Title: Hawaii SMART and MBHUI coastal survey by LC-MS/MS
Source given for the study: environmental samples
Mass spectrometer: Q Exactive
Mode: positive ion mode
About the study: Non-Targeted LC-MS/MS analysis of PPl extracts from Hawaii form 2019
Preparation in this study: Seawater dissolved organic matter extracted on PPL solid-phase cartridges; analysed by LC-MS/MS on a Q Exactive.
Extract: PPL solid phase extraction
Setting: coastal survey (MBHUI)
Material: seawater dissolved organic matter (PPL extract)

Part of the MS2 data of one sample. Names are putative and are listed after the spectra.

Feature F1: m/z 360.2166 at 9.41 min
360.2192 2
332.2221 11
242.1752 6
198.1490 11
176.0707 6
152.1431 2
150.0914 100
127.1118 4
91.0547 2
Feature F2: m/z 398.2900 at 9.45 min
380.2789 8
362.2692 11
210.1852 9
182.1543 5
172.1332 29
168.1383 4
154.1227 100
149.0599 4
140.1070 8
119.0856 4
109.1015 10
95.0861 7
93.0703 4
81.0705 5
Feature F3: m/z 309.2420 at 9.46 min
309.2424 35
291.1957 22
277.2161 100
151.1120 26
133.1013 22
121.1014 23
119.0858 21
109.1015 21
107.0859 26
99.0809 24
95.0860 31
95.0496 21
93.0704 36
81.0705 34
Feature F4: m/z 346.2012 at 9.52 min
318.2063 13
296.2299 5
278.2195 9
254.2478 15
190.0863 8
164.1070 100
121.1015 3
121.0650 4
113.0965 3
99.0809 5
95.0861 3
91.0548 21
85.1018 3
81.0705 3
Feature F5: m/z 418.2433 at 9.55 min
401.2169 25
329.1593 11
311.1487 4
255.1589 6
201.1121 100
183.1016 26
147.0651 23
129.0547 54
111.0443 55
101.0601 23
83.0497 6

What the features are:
F1 (360.2166): Composition C21H30NO4+; not identified further.
F2 (398.2900): Likely formula C22H39NO5 ([M+H]+, ion C22H40NO5+).
Candidates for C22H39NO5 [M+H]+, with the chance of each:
  O=C(O)CCCCCCCCCCCC(=O)NCC1(CC(=O)O)CCCCC1 (in silico), p=0.10
  something else, p=0.90
F3 (309.2420): Composition C19H33O3+; not identified further.
F4 (346.2012): Fragments: 190.0863 C11H12NO2+, 164.1070 C10H14NO+, 99.0809 C6H11O+, 91.0548 C7H7+. Composition C20H28NO4+; not identified further. (p = 0.98)
F5 (418.2433): Assigned ions: 201.1121 C10H17O4+, 129.0547 C6H9O3+, 111.0443 C6H7O2+. Composition C20H36NO8+; not identified further. (p = 1.00)
